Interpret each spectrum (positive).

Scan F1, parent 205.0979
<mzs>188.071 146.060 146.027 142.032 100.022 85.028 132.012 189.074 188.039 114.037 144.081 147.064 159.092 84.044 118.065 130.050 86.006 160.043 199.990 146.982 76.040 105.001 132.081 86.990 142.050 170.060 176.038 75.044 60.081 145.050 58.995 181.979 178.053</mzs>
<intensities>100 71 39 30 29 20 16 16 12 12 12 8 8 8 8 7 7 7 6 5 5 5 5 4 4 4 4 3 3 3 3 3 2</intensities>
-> C11H13N2O2+; most likely C11H12N2O2 as [M+H]+. No structure assigned. RT 0.9 min.
Possible structures for C11H12N2O2 [M+H]+ (probability): Tryptophan, NC(Cc1c[nH]c2ccccc12)C(=O)O (0.28); 2-(1H-indol-3-ylmethylamino)acetic acid, O=C(O)CNCc1c[nH]c2ccccc12 (0.06); none of these (0.66)

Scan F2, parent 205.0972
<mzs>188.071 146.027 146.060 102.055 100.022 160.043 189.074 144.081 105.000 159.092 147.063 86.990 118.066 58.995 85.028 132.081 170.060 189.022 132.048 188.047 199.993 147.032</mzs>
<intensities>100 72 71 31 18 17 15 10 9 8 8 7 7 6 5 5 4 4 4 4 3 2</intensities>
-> C11H13N2O2+; most likely C11H12N2O2 as [M+H]+. No structure assigned. RT 1.4 min.
Possible structures for C11H12N2O2 [M+H]+ (probability): Tryptophan, NC(Cc1c[nH]c2ccccc12)C(=O)O (0.38); none of these (0.62)

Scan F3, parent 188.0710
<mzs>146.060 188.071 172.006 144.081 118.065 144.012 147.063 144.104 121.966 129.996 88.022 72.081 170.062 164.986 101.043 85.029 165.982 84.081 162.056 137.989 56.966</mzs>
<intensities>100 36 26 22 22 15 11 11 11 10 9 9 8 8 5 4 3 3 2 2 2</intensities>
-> The ion is C11H10NO2+. RT 1.4 min.

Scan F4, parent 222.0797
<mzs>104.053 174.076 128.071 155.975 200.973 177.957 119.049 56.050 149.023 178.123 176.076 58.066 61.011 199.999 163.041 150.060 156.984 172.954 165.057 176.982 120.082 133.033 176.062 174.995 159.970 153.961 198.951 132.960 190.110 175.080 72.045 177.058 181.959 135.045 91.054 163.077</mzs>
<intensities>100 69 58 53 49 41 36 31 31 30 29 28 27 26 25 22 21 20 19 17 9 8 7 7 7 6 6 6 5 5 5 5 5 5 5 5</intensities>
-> C8H16NO4S+; most likely C8H15NO4S as [M+H]+. No structure assigned. Class: Carboxylic acids and derivatives. RT 1.4 min.
Possible structures for C8H15NO4S [M+H]+ (probability): N-lactoyl-Methionine, CSCCC(NC(=O)C(C)O)C(=O)O (0.43); none of these (0.57)

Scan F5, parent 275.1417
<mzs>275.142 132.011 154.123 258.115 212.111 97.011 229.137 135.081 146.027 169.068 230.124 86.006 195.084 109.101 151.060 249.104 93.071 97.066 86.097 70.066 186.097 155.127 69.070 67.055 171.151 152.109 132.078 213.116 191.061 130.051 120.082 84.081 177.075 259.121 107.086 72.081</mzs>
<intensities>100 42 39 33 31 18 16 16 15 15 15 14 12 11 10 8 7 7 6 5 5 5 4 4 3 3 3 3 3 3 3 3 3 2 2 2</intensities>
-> C12H23N2O3S+; most likely C12H22N2O3S as [M+H]+. No structure assigned. Class: Carboxylic acids and derivatives. RT 1.9 min.
Possible structures for C12H22N2O3S [M+H]+ (probability): NC(=O)CCCCCCCC1NC(C(=O)O)CS1 (in silico) (0.13); none of these (0.87)

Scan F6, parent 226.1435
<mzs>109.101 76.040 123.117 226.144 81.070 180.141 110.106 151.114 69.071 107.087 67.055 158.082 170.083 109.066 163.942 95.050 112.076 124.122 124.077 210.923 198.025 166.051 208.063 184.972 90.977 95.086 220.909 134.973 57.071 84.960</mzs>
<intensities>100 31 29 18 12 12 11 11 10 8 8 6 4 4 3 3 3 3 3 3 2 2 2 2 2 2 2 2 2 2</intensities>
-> The ion is C12H20NO3+. Class: Carboxylic acids and derivatives. RT 2.2 min.

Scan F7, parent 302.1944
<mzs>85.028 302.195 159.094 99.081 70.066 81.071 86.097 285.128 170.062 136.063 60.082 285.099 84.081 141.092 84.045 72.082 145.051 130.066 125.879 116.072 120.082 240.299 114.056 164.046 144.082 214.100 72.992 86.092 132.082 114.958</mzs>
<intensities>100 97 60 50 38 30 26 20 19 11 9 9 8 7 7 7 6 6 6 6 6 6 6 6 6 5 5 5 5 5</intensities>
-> CAR 8:1;O, C15H27NO5, [M+H]+; acylcarnitine by its class-specific fragments. RT 2.2 min.

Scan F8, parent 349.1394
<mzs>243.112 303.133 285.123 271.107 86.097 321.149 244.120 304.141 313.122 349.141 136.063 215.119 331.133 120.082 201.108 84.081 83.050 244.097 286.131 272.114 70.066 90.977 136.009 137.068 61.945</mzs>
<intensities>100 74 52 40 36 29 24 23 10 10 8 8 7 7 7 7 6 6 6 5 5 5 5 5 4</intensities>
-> C17H21N2O6+; most likely C17H20N2O6 as [M+H]+. No structure assigned. RT 2.6 min.

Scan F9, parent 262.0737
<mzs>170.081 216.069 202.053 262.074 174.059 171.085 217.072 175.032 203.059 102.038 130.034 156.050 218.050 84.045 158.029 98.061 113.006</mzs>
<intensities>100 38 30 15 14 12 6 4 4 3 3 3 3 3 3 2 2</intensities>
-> The ion is C10H16NO5S+. Class: Carboxylic acids and derivatives. RT 2.7 min.
Possible structures for C10H17NO6S [M+H-H2O]+ (probability): O=C(O)CCCC(NC(CCS)C(=O)O)C(=O)O (0.06); CSCCC(NC(CCC(=O)O)C(=O)O)C(=O)O (0.04); none of these (0.90)

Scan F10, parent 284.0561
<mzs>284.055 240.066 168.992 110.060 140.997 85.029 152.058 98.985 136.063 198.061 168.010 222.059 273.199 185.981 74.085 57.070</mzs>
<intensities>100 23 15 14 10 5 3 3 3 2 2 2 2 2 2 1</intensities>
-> The ion is C10H15NNaO5S+. Class: Carboxylic acids and derivatives. Another ion of the same compound would help confirm this. RT 2.8 min.

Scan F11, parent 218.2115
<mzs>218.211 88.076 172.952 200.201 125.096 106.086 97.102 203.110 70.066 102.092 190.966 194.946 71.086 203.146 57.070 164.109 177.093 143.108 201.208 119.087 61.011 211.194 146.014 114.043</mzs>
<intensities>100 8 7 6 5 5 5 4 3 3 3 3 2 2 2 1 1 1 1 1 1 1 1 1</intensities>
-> The ion is C12H28NO2+. Class: Fatty Acyls. RT 2.9 min.

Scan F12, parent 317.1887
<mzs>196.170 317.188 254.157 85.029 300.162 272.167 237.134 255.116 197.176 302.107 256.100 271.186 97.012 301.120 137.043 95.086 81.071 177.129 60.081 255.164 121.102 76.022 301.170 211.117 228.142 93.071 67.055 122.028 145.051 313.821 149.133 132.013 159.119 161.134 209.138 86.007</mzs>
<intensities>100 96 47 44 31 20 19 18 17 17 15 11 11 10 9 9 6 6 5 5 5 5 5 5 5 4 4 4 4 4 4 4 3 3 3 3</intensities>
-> C15H29N2O3S+ fits the precursor and fragments; [M+H]+ of C15H28N2O3S. Structure not assigned. RT 2.9 min.

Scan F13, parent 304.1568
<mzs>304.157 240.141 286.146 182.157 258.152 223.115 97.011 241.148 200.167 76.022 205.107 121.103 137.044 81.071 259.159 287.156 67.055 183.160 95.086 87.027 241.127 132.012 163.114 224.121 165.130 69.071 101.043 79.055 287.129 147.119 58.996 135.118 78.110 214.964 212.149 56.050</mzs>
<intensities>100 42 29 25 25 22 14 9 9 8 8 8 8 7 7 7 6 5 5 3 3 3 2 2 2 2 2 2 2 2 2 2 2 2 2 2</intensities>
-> C14H26NO4S+; most likely C14H25NO4S as [M+H]+. No structure assigned. Class: Carboxylic acids and derivatives. RT 3.1 min.
Possible structures for C14H25NO4S [M+H]+ (probability): O=C(O)CCCCCCCCCC1NC(C(=O)O)CS1 (in silico) (0.15); none of these (0.85)

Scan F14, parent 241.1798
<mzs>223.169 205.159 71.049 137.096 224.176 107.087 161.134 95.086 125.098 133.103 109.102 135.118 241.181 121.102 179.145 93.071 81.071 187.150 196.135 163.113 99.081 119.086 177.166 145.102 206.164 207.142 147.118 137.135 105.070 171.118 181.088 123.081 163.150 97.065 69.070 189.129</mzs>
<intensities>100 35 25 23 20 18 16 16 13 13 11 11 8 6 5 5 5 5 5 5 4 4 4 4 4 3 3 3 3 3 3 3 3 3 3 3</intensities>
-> C14H25O3+; most likely C14H24O3 as [M+H]+. No structure assigned. RT 3.3 min.

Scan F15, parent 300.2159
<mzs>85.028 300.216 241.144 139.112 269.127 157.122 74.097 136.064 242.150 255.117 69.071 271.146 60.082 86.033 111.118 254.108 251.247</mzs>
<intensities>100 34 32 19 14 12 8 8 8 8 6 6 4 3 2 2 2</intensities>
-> acylcarnitine; CAR 9:1; C16H29NO4; [M+H]+. RT 3.4 min.

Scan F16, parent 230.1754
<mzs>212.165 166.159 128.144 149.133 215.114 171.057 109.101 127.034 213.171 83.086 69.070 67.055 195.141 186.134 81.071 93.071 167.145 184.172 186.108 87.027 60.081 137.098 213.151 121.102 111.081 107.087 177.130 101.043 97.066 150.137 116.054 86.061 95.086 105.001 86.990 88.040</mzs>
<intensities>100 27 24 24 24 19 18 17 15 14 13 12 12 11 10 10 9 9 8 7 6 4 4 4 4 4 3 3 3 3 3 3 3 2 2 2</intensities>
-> The ion is C12H24NO3+. RT 3.5 min.

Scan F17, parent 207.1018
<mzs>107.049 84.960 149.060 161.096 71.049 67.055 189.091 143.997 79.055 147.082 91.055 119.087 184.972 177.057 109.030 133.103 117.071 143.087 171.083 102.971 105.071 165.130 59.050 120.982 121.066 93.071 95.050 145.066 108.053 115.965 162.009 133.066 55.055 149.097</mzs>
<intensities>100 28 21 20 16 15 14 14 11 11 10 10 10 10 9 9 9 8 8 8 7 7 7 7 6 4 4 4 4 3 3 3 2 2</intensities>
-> The ion is C12H15O3+. RT 3.5 min.

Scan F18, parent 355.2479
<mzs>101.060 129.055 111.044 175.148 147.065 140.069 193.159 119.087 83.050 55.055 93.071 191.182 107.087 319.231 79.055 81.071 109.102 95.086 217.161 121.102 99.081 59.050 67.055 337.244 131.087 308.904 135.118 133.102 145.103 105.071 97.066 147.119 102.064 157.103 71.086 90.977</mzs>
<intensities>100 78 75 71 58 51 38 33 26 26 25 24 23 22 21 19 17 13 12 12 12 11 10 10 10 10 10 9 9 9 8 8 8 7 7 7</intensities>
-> The ion is C20H35O5+. RT 3.5 min.
Possible structures for C20H34O5 [M+H]+ (probability): CCCCCCC=CC1C(O)CC(O)C1CC(=O)CCCCC(=O)O (0.10); CCCCCC(O)C=CC1CCC(O)C1CC(=O)CCCCC(=O)O (in silico) (0.09); 6-beta-Prostaglandin I1, CCCCCC(O)C=CC1C(O)CC2OC(CCCCC(=O)O)CC21 (0.08); none of these (0.73)

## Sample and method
Species: Mus musculus
MS platform: Q-Exactive
Preparation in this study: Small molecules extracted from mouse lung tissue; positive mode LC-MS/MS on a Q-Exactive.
Material: lung tissue
Method: positive mode LC-MS/MS, Q-Exactive
Setting: On counter
Time: 4 weeks
Treatment: air control
Latitude and longitude as deposited: 32.84 N, 117.26 W
Medium: high-fat diet
Genotype: LDLR knockout
Dataset: Mouse Lung Tissue Extract
Accession: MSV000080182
